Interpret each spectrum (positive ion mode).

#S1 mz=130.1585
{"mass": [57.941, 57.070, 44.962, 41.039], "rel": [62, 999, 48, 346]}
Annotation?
Ion formula C8H20N+; adduct and structure open. Likely class: Organonitrogen compounds. (p = 1.00). It comes off at 62.3 min.
Annotated peaks: 57.070: C4H9+ loss of C4H11N; 41.039: C3H5+ loss of C5H15N

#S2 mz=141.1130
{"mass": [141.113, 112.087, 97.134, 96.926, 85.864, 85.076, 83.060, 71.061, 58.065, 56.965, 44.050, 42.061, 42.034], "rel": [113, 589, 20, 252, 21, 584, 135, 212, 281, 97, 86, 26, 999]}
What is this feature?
[M+H]+ of Methenamine (C6H12N4); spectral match. C1N2CN3CN1CN(C2)C3. Class: Organoheterocyclic compounds > Triazinanes. It comes off at 61.5 min.
Annotated peaks: 141.113: C6H13N4+ precursor; 112.087: C5H10N3+ loss of CH3N; 85.076: C4H9N2+ loss of C2H4N2; 83.060: C4H7N2+ loss of C2H6N2; 71.061: C3H7N2+ loss of C3H6N2; 58.065: C3H8N+ loss of C3H5N3; 44.050: C2H6N+ loss of C4H7N3; 42.034: C2H4N+ loss of C4H9N3

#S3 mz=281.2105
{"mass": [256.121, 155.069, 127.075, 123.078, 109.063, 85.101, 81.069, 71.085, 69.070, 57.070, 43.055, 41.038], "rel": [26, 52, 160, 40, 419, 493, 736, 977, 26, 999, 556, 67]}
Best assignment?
Ion formula C17H29O3+; adduct and structure open. (p = 0.99). It comes off at 61.5 min.
Annotated peaks: 127.075: C7H11O2+ loss of C10H18O; 85.101: C6H13+ loss of C11H16O3; 81.069: C6H9+; 71.085: C5H11+; 57.070: C4H9+; 43.055: C3H7+; 41.038: C3H5+

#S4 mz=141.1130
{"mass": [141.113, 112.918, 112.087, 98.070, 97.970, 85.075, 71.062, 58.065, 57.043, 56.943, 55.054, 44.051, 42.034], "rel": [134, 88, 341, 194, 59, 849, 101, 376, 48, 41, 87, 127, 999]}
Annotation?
[M+H]+ of Methenamine (C6H12N4); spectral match. C1N2CN3CN1CN(C2)C3. Compound class: Organoheterocyclic compounds > Triazinanes. It comes off at 61.5 min.
Annotated peaks: 141.113: C6H13N4+ precursor; 112.087: C5H10N3+ loss of CH3N; 98.070: C4H8N3+ loss of C2H5N; 85.075: C4H9N2+ loss of C2H4N2; 58.065: C3H8N+ loss of C3H5N3; 42.034: C2H4N+ loss of C4H9N3

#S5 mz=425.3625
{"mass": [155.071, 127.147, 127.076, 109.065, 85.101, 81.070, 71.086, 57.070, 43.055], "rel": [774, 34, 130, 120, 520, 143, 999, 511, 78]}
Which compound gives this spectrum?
Putatively DINCH (C26H48O4, [M+H]+): CC(C)CCCCCCOC(=O)C1CCCCC1C(=O)OCCCCCCC(C)C. It comes off at 61.9 min.
Annotated peaks: 155.071: C8H11O3+; 127.147: C9H19+ (piece *CCCCCCC(C)C); 127.076: C7H11O2+; 109.065: C7H9O+; 85.101: C6H13+ (piece *CCCC(C)C); 81.070: C6H9+; 71.086: C5H11+ (piece *CCC(C)C); 57.070: C4H9+ (piece *CC(C)C)

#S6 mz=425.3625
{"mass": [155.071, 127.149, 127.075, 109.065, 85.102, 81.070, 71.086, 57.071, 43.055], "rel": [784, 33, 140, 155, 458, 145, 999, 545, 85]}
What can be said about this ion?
[M+H]+, C26H48O4, CC(C)CCCCCCOC(=O)C1CCCCC1C(=O)OCCCCCCC(C)C, DINCH [level 2]. It comes off at 61.3 min.
Annotated peaks: 155.071: C8H11O3+; 127.149: C9H19+ (piece *CCCCCCC(C)C); 127.075: C7H11O2+; 109.065: C7H9O+; 85.102: C6H13+ (piece *CCCC(C)C); 81.070: C6H9+; 71.086: C5H11+ (piece *CCC(C)C); 57.071: C4H9+ (piece *CC(C)C)

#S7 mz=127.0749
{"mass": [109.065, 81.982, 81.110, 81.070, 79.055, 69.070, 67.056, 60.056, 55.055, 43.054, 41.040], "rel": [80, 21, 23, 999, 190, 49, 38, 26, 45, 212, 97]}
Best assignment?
Ion formula C7H11O2+; adduct and structure open. (p = 1.00). It comes off at 61.3 min.
Annotated peaks: 109.065: C7H9O+ loss of H2O; 81.070: C6H9+ loss of CH2O2; 79.055: C6H7+ loss of CH4O2; 69.070: C5H9+ loss of C2H2O2; 55.055: C4H7+ loss of C3H4O2; 43.054: C3H7+ loss of C4H4O2

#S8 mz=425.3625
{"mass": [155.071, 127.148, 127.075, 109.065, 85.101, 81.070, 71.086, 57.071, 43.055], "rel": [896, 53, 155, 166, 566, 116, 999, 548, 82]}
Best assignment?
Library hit: DINCH; C26H48O4; [M+H]+; CC(C)CCCCCCOC(=O)C1CCCCC1C(=O)OCCCCCCC(C)C. It comes off at 61.8 min.
Annotated peaks: 155.071: C8H11O3+; 127.148: C9H19+ (piece *CCCCCCC(C)C); 127.075: C7H11O2+; 109.065: C7H9O+; 85.101: C6H13+ (piece *CCCC(C)C); 81.070: C6H9+; 71.086: C5H11+ (piece *CCC(C)C); 57.071: C4H9+ (piece *CC(C)C)

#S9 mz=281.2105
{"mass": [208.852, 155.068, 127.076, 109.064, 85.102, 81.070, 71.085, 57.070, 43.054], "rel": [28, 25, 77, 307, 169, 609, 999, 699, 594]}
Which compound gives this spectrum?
Ion formula C17H29O3+; adduct and structure open. (p = 0.99). It comes off at 60.9 min.
Annotated peaks: 127.076: C7H11O2+ loss of C10H18O; 109.064: C7H9O+ loss of C10H20O2; 85.102: C6H13+ loss of C11H16O3; 81.070: C6H9+; 71.085: C5H11+; 57.070: C4H9+; 43.054: C3H7+

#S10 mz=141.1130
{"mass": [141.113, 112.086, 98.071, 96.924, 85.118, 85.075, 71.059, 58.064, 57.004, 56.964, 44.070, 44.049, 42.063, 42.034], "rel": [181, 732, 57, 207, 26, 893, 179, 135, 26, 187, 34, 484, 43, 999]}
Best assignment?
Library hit: Methenamine; C6H12N4; [M+H]+; C1N2CN3CN1CN(C2)C3. Belongs to Organoheterocyclic compounds > Triazinanes. It comes off at 62.1 min.
Annotated peaks: 141.113: C6H13N4+ precursor; 112.086: C5H10N3+ loss of CH3N; 98.071: C4H8N3+ loss of C2H5N; 85.075: C4H9N2+ loss of C2H4N2; 58.064: C3H8N+ loss of C3H5N3; 44.049: C2H6N+ loss of C4H7N3; 42.034: C2H4N+ loss of C4H9N3

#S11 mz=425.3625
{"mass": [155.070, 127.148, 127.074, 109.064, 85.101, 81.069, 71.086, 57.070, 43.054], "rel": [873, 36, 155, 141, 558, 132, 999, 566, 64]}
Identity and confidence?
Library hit: DINCH; C26H48O4; [M+H]+; CC(C)CCCCCCOC(=O)C1CCCCC1C(=O)OCCCCCCC(C)C. It comes off at 61.3 min.
Annotated peaks: 155.070: C8H11O3+; 127.148: C9H19+ (piece *CCCCCCC(C)C); 127.074: C7H11O2+; 109.064: C7H9O+; 85.101: C6H13+ (piece *CCCC(C)C); 81.069: C6H9+; 71.086: C5H11+ (piece *CCC(C)C); 57.070: C4H9+ (piece *CC(C)C)

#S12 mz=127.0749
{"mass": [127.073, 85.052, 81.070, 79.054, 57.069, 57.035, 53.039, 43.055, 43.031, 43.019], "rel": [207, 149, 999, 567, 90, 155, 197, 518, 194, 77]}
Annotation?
Ion formula C7H11O2+; adduct and structure open. (p = 1.00). It comes off at 61.3 min.
Annotated peaks: 81.070: C6H9+ loss of CH2O2; 79.054: C6H7+ loss of CH4O2; 57.069: C4H9+ loss of C3H2O2; 57.035: C3H5O+ loss of C4H6O; 53.039: C4H5+ loss of C3H6O2; 43.055: C3H7+ loss of C4H4O2; 43.019: C2H3O+ loss of C5H8O

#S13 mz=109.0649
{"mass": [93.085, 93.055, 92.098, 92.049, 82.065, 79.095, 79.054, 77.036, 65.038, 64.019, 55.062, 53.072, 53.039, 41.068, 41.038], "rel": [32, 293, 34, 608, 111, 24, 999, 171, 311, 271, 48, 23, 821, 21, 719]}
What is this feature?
Ion formula C7H9O+; adduct and structure open. This ion alone may not settle the call. (p = 0.96). It comes off at 60.8 min.
Annotated peaks: 79.054: C6H7+ loss of CH2O; 65.038: C5H5+ loss of C2H4O; 53.039: C4H5+ loss of C3H4O; 41.038: C3H5+ loss of C4H4O

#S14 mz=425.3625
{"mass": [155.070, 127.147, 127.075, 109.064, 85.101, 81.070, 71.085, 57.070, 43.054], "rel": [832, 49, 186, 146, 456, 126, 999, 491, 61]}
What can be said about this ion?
[M+H]+ of DINCH (C26H48O4); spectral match. C1CCCC(C(=O)OCCCCCCC(C)C)C1C(=O)OCCCCCCC(C)C. It comes off at 62.4 min.
Annotated peaks: 155.070: C8H11O3+; 127.147: C9H19+ (piece *CCCCCCC(C)C); 127.075: C7H11O2+; 109.064: C7H9O+; 85.101: C6H13+ (piece *CCCC(C)C); 81.070: C6H9+; 71.085: C5H11+ (piece *CCC(C)C); 57.070: C4H9+ (piece *CC(C)C)

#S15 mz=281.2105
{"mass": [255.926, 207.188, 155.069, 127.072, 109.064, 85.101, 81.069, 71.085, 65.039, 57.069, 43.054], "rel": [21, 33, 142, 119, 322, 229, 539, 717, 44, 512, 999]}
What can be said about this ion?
Ion formula C17H29O3+; adduct and structure open. (p = 0.99). It comes off at 62.0 min.
Annotated peaks: 109.064: C7H9O+ loss of C10H20O2; 85.101: C6H13+ loss of C11H16O3; 81.069: C6H9+; 71.085: C5H11+; 65.039: C5H5+; 57.069: C4H9+; 43.054: C3H7+

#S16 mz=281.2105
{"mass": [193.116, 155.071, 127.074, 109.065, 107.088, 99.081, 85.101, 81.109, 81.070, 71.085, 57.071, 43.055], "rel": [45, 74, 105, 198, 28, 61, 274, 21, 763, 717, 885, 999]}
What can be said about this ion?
Ion formula C17H29O3+; adduct and structure open. (p = 0.99). It comes off at 62.0 min.
Annotated peaks: 155.071: C8H11O3+ loss of C9H18; 109.065: C7H9O+ loss of C10H20O2; 99.081: C6H11O+ loss of C11H18O2; 85.101: C6H13+ loss of C11H16O3; 81.070: C6H9+; 71.085: C5H11+; 57.071: C4H9+; 43.055: C3H7+

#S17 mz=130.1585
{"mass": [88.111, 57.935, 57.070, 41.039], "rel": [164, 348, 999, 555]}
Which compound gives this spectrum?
Ion formula C8H20N+; adduct and structure open. Likely class: Organonitrogen compounds. (p = 0.99). It comes off at 61.1 min.
Annotated peaks: 57.070: C4H9+ loss of C4H11N; 41.039: C3H5+ loss of C5H15N

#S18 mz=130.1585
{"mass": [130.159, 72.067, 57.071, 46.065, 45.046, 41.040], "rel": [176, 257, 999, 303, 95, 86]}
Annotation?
Ion formula C8H20N+; adduct and structure open. Likely class: Organonitrogen compounds. (p = 1.00). It comes off at 62.3 min.
Annotated peaks: 130.159: C8H20N+ precursor; 57.071: C4H9+ loss of C4H11N; 46.065: C2H8N+ loss of C6H12; 41.040: C3H5+ loss of C5H15N

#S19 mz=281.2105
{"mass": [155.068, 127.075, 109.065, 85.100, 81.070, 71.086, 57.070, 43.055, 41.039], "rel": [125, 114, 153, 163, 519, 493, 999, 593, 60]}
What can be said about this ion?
Ion formula C17H29O3+; adduct and structure open. (p = 0.99). It comes off at 61.5 min.
Annotated peaks: 127.075: C7H11O2+ loss of C10H18O; 109.065: C7H9O+ loss of C10H20O2; 85.100: C6H13+ loss of C11H16O3; 81.070: C6H9+; 71.086: C5H11+; 57.070: C4H9+; 43.055: C3H7+; 41.039: C3H5+

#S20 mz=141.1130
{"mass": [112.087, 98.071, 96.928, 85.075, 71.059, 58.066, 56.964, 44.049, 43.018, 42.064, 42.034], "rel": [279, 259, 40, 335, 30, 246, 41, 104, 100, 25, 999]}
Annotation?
Level 2: Methenamine | C6H12N4 | [M+H]+ | N12CN3CN(C1)CN(C3)C2. Compound class: Organoheterocyclic compounds > Triazinanes. It comes off at 62.1 min.
Annotated peaks: 112.087: C5H10N3+ loss of CH3N; 98.071: C4H8N3+ loss of C2H5N; 85.075: C4H9N2+ loss of C2H4N2; 58.066: C3H8N+ loss of C3H5N3; 44.049: C2H6N+ loss of C4H7N3; 42.034: C2H4N+ loss of C4H9N3

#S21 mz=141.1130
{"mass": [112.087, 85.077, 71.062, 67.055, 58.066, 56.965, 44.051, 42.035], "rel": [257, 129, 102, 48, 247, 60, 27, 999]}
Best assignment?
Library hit: Methenamine; C6H12N4; [M+H]+; C1N2CN3CN1CN(C2)C3. Belongs to Organoheterocyclic compounds > Triazinanes. It comes off at 61.0 min.
Annotated peaks: 112.087: C5H10N3+ loss of CH3N; 85.077: C4H9N2+ loss of C2H4N2; 42.035: C2H4N+ loss of C4H9N3

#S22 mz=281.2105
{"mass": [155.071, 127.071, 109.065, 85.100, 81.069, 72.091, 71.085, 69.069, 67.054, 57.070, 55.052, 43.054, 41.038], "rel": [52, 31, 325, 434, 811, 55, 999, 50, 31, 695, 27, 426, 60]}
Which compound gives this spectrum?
Ion formula C17H29O3+; adduct and structure open. (p = 0.99). It comes off at 60.9 min.
Annotated peaks: 155.071: C8H11O3+ loss of C9H18; 109.065: C7H9O+ loss of C10H20O2; 81.069: C6H9+; 71.085: C5H11+; 69.069: C5H9+; 57.070: C4H9+; 43.054: C3H7+; 41.038: C3H5+

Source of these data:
Source: Homo sapiens
Mass spectrometer: 6545 Q-TOF LC/MS
Sample: blank or medium control
Project: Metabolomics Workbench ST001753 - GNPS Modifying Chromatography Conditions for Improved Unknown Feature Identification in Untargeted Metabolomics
